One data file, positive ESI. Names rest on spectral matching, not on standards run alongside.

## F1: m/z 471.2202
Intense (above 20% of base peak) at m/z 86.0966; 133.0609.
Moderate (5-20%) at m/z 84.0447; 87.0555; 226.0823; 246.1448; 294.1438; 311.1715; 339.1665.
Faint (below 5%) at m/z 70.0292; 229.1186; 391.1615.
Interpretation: Ion C19H31N6O8+, likely [M+H]+ of C19H30N6O8; structure open. Class: Polypeptides. (p = 0.99). Eluted at 50 s.
Fragment ions: 84.0447 C4H6NO+; 86.0966 C5H12N+; 87.0555 C3H7N2O+; 133.0609 C4H9N2O3+; 226.0823 C9H12N3O4+; 246.1448 C10H20N3O4+; 339.1665 C15H23N4O5+; 391.1615 C18H23N4O6+ (CH8N2O2 lost)
Ranked candidates for C19H30N6O8 [M+H]+: CC(C)CC(NC(=O)C(CC(N)=O)NC(=O)C1CCC(=O)N1)C(=O)NC(CC(N)=O)C(=O)O (in silico), p=20%; not listed, p=80%

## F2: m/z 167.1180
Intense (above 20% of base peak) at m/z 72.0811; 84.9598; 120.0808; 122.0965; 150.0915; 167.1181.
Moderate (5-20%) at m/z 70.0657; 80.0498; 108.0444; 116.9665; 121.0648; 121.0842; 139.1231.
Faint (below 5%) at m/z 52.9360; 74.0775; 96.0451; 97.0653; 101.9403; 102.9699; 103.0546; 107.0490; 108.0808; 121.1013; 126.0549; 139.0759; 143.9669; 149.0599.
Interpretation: Composition C9H15N2O+; not identified further. (p = 0.98). Eluted at 52 s.
Fragment ions: 70.0657 C4H8N+ (C5H7NO lost); 72.0811 C4H10N+ (C5H5NO lost); 80.0498 C5H6N+ (C4H9NO lost); 108.0444 C6H6NO+ (C3H9N lost); 120.0808 C8H10N+ (CH5NO lost); 121.0648 C8H9O+ (CH6N2 lost); 122.0965 C8H12N+ (CH3NO lost); 139.1231 C8H15N2+ (CO lost); 150.0915 C9H12NO+ (NH3 lost); 167.1181 C9H15N2O+ (precursor)
Ranked candidates for C9H14N2O [M+H]+: NCCCCn1cccc1C=O (in silico), p=12%; NCCCCc1ccc(C=O)[nH]1 (in silico), p=4%; not listed, p=84%

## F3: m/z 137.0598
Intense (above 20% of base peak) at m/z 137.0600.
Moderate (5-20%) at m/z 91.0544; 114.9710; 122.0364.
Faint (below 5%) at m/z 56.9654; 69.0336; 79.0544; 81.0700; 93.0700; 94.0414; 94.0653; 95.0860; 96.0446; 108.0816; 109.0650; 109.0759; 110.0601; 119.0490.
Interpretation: Composition C8H9O2+; not identified further. (p = 1.00). Eluted at 54 s.
Fragment ions: 79.0544 C6H7+ (C2H2O2 lost); 81.0700 C6H9+ (C2O2 lost); 91.0544 C7H7+ (CH2O2 lost); 93.0700 C7H9+ (CO2 lost); 94.0414 C6H6O+•; 109.0650 C7H9O+ (CO lost); 119.0490 C8H7O+ (H2O lost); 122.0364 C7H6O2+•; 137.0600 C8H9O2+ (precursor)

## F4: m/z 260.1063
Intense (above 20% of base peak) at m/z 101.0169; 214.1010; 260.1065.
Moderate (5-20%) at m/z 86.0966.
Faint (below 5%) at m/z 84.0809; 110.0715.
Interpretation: Formula only (level 4): C10H17N3O3S, [M+H]+. Eluted at 57 s.
Fragment ions: 86.0966 C5H12N+; 101.0169 C3H5N2S+; 110.0715 C5H8N3+; 214.1010 C9H16N3OS+ (CH2O2 lost); 260.1065 C10H18N3O3S+ (precursor)

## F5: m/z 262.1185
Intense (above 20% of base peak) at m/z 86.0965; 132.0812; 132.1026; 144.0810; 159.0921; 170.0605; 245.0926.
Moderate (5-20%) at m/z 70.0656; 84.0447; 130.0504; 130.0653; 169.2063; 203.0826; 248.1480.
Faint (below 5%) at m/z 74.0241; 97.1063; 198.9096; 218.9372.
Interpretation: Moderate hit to Trp-gly, NC(Cc1c[nH]c2ccccc12)C(=O)NCC(=O)O; C13H15N3O3 as [M+H]+. The formula is firmer than the structure. Class: Organic acids and derivatives / Carboxylic acids and derivatives. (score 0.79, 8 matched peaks). Eluted at 64 s.
Fragment ions: 74.0241 C2H4NO2+; 130.0653 C9H8N+; 132.0812 C9H10N+; 144.0810 C10H10N+; 159.0921 C10H11N2+; 170.0605 C11H8NO+ (C2H8N2O2 lost); 203.0826 C11H11N2O2+ (C2H5NO lost); 245.0926 C13H13N2O3+ (NH3 lost)

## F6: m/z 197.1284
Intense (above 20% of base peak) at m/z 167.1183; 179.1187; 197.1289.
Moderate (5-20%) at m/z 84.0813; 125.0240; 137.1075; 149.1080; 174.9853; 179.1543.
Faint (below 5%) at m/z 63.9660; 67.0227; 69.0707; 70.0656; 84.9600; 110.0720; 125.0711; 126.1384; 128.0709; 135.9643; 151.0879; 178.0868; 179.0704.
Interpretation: Composition C10H17N2O2+; not identified further. (p = 0.98). Eluted at 65 s.
Fragment ions: 69.0707 C5H9+; 70.0656 C4H8N+; 84.0813 C5H10N+; 125.0711 C6H9N2O+ (C4H8O lost); 128.0709 C6H10NO2+ (C4H7N lost); 137.1075 C8H13N2+ (C2H4O2 lost); 149.1080 C9H13N2+ (CH4O2 lost); 167.1183 C9H15N2O+ (CH2O lost); 179.1187 C10H15N2O+ (H2O lost); 197.1289 C10H17N2O2+ (precursor)

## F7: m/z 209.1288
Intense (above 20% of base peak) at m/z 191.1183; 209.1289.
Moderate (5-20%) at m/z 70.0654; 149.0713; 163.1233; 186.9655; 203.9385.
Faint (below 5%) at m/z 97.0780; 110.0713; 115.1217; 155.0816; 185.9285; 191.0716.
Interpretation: Composition C11H17N2O2+; not identified further. (p = 0.95). Eluted at 72 s.
Fragment ions: 70.0654 C4H8N+; 149.0713 C8H9N2O+ (C3H8O lost); 155.0816 C7H11N2O2+ (C4H6 lost); 163.1233 C10H15N2+ (CH2O2 lost); 191.1183 C11H15N2O+ (H2O lost); 209.1289 C11H17N2O2+ (precursor)

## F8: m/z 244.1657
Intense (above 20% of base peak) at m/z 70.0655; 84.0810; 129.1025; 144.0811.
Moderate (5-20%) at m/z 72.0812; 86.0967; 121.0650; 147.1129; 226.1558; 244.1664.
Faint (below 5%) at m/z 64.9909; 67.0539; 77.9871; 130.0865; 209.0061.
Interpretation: Ion C11H22N3O3+, likely [M+H]+ of C11H21N3O3; structure open. Class: Carboxylic acids and derivatives. (p = 0.93). Eluted at 72 s.
Fragment ions: 70.0655 C4H8N+; 72.0812 C4H10N+; 84.0810 C5H10N+; 86.0967 C5H12N+; 121.0650 C8H9O+; 129.1025 C6H13N2O+; 130.0865 C6H12NO2+; 144.0811 C10H10N+; 147.1129 C6H15N2O2+ (C5H7NO lost); 226.1558 C11H20N3O2+ (H2O lost); 244.1664 C11H22N3O3+ (precursor)
Ranked candidates for C11H21N3O3 [M+H]+: prolyllysine, NCCCCC(NC(=O)C1CCCN1)C(=O)O, p=39%; not listed, p=61%

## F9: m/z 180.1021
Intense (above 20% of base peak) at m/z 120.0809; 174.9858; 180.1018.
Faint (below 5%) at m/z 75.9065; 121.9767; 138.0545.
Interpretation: Ion C10H14NO2+, likely [M+H]+ of C10H13NO2; structure open. (p = 0.98). Eluted at 82 s.
Fragment ions: 120.0809 C8H10N+ (C2H4O2 lost); 138.0545 C7H8NO2+ (C3H6 lost); 180.1018 C10H14NO2+ (precursor)
Ranked candidates for C10H13NO2 [M+H]+: Methyl l-phenylalaninate, COC(=O)C(N)Cc1ccccc1, p=15%; not listed, p=85%

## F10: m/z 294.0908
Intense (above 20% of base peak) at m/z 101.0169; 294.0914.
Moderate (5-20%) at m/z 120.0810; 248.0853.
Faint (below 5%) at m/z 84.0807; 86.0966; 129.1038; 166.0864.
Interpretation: Ion C13H16N3O3S+, likely [M+H]+ of C13H15N3O3S; structure open. (p = 0.76). Eluted at 90 s.
Fragment ions: 101.0169 C3H5N2S+; 120.0810 C8H10N+; 248.0853 C12H14N3OS+ (CH2O2 lost); 294.0914 C13H16N3O3S+ (precursor)
Ranked candidates for C13H15N3O3S [M+H]+: NC1=NC(C(=O)NC(Cc2ccccc2)C(=O)O)CS1 (in silico), p=21%; not listed, p=79%

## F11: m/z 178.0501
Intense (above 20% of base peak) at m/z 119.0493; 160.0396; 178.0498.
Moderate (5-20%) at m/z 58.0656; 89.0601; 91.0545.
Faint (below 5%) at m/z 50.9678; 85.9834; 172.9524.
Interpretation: Composition C9H8NO3+; not identified further. (p = 1.00). Eluted at 109 s.
Fragment ions: 91.0545 C7H7+ (C2HNO3 lost); 119.0493 C8H7O+ (CHNO2 lost); 160.0396 C9H6NO2+ (H2O lost); 178.0498 C9H8NO3+ (precursor)

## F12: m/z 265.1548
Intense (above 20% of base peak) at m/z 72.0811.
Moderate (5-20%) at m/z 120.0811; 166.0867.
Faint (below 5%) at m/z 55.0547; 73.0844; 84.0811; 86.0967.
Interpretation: Putatively Valylphenylalanine (C14H20N2O3, [M+H]+): CC(C)C(N)C(=O)NC(Cc1ccccc1)C(=O)O Isomers are not excluded. Class: Organic acids and derivatives > Carboxylic acids and derivatives. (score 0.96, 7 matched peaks). Eluted at 119 s.
Fragment ions: 55.0547 C4H7+; 72.0811 C4H10N+ valine immonium; 84.0811 C5H10N+; 86.0967 C5H12N+; 120.0811 C8H10N+ phenylalanine immonium; 166.0867 C9H12NO2+ (*NC(Cc1ccccc1)C(=O)O)

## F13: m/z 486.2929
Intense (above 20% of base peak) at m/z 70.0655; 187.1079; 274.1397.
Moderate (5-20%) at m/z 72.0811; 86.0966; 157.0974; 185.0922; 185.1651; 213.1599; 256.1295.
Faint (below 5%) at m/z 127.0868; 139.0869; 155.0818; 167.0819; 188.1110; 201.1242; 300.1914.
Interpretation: Ion C22H40N5O7+, likely [M+H]+ of C22H39N5O7; structure open. Class: Polypeptides. (p = 1.00). Eluted at 120 s.
Fragment ions: 70.0655 C4H8N+; 72.0811 C4H10N+; 86.0966 C5H12N+; 127.0868 C6H11N2O+; 139.0869 C7H11N2O+; 157.0974 C7H13N2O2+; 185.0922 C8H13N2O3+; 185.1651 C10H21N2O+; 187.1079 C8H15N2O3+; 213.1599 C11H21N2O2+; 256.1295 C11H18N3O4+; 274.1397 C11H20N3O5+; 300.1914 C14H26N3O4+
Ranked candidates for C22H39N5O7 [M+H]+: CC(C)CC(NC(=O)C(N)C(C)C)C(=O)NC(CO)C(=O)N1CCCC1C(=O)NC(C)C(=O)O, p=11%; CCC(C)C(NC(=O)C(N)C(C)C)C(=O)NC(CO)C(=O)N1CCCC1C(=O)NC(C)C(=O)O (in silico), p=3%; not listed, p=86%

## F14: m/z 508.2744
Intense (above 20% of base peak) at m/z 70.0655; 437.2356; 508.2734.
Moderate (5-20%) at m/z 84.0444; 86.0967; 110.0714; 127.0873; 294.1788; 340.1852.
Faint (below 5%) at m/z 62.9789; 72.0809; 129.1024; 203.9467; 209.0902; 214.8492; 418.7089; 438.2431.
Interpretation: Ion C22H39N5NaO7+, likely [M+Na]+ of C22H39N5O7; structure open. Class: Polypeptides. This ion alone may not settle the call. (p = 0.93). Eluted at 122 s.
Fragment ions: 70.0655 C4H8N+; 72.0809 C4H10N+; 84.0444 C4H6NO+; 86.0967 C5H12N+; 110.0714 C5H8N3+; 127.0873 C6H11N2O+; 129.1024 C6H13N2O+; 209.0902 C8H14N2NaO3+; 340.1852 C14H27N3NaO5+; 508.2734 C22H39N5NaO7+ (precursor)

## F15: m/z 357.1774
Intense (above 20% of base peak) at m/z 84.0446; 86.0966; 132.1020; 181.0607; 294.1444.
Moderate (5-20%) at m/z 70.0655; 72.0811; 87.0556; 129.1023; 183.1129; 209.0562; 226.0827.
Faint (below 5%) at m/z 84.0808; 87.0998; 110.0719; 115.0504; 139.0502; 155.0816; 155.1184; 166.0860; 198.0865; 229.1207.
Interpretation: Ion C15H25N4O6+, likely [M+H]+ of C15H24N4O6; structure open. (p = 0.99). Eluted at 127 s.
Fragment ions: 70.0655 C4H8N+; 72.0811 C4H10N+; 84.0446 C4H6NO+; 86.0966 C5H12N+; 87.0556 C3H7N2O+; 110.0719 C5H8N3+; 129.1023 C6H13N2O+; 132.1020 C6H14NO2+; 181.0607 C8H9N2O3+; 183.1129 C9H15N2O2+; 209.0562 C9H9N2O4+; 226.0827 C9H12N3O4+; 294.1444 C14H20N3O4+ (CH5NO2 lost)

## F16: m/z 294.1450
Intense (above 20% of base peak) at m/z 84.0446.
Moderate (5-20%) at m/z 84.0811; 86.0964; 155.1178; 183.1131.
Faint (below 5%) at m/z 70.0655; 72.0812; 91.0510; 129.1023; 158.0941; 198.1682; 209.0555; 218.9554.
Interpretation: Composition C14H20N3O4+; not identified further. (p = 0.99). Eluted at 127 s.
Fragment ions: 70.0655 C4H8N+; 72.0812 C4H10N+; 84.0446 C4H6NO+; 84.0811 C5H10N+; 86.0964 C5H12N+; 155.1178 C8H15N2O+; 183.1131 C9H15N2O2+; 209.0555 C9H9N2O4+ (C5H11N lost)

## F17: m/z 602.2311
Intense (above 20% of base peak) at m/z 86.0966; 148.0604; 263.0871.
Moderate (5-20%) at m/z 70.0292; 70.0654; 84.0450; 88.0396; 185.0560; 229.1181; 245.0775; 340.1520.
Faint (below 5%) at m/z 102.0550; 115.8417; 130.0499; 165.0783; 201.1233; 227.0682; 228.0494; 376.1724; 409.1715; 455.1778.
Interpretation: Ion C24H36N5O13+, likely [M+H]+ of C24H35N5O13; structure open. Class: Polypeptides. (p = 0.97). Eluted at 130 s.
Fragment ions: 70.0292 C3H4NO+; 70.0654 C4H8N+; 84.0450 C4H6NO+; 86.0966 C5H12N+; 88.0396 C3H6NO2+; 130.0499 C5H8NO3+; 148.0604 C5H10NO4+; 185.0560 C7H9N2O4+; 229.1181 C10H17N2O4+; 245.0775 C9H13N2O6+; 263.0871 C9H15N2O7+

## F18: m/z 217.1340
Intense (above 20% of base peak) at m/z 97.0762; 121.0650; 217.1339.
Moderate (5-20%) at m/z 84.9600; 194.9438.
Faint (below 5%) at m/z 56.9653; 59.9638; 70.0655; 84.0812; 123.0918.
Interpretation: Composition C13H17N2O+; not identified further. (p = 0.98). Eluted at 132 s.
Fragment ions: 70.0655 C4H8N+; 84.0812 C5H10N+; 97.0762 C5H9N2+; 121.0650 C8H9O+ (C5H8N2 lost); 217.1339 C13H17N2O+ (precursor)

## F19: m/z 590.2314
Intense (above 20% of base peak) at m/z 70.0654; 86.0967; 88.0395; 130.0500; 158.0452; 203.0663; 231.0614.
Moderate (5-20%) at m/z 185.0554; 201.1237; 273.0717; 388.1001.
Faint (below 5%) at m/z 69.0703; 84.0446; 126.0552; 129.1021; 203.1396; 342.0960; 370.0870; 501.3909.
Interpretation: Ion C23H36N5O13+, likely [M+H]+ of C23H35N5O13; structure open. Class: Carboxylic acids and derivatives. (p = 0.99). Eluted at 134 s.
Fragment ions: 70.0654 C4H8N+; 86.0967 C5H12N+; 88.0395 C3H6NO2+; 130.0500 C5H8NO3+; 158.0452 C6H8NO4+; 185.0554 C7H9N2O4+; 201.1237 C9H17N2O3+; 203.0663 C7H11N2O5+; 231.0614 C8H11N2O6+; 273.0717 C10H13N2O7+; 388.1001 C14H18N3O10+
Ranked candidates for C23H35N5O13 [M+H]+: CCC(C)C(NC(=O)C(CC(=O)O)NC(=O)C(CC(=O)O)NC(=O)C(CC(=O)O)NC(C)=O)C(=O)NC(C)C(=O)O (in silico), p=19%; not listed, p=81%

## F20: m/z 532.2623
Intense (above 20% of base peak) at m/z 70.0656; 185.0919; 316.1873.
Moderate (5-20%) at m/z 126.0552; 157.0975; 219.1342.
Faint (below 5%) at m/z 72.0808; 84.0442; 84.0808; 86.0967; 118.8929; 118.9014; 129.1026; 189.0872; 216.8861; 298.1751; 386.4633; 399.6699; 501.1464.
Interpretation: Ion C22H38N5O10+, likely [M+H]+ of C22H37N5O10; structure open. Class: Polypeptides. (p = 0.99). Eluted at 134 s.
Fragment ions: 70.0656 C4H8N+; 86.0967 C5H12N+; 126.0552 C6H8NO2+; 129.1026 C6H13N2O+; 157.0975 C7H13N2O2+; 185.0919 C8H13N2O3+; 219.1342 C9H19N2O4+; 316.1873 C14H26N3O5+

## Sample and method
Species: Homo sapiens
Instrument: Q Exactive
Preparation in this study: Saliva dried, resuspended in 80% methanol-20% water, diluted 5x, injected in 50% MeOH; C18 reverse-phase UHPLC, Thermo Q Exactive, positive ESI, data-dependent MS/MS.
Time: 19:00 h
Material: saliva
Extract: 80% methanol
Title: SEED - Saliva Dataset
Repository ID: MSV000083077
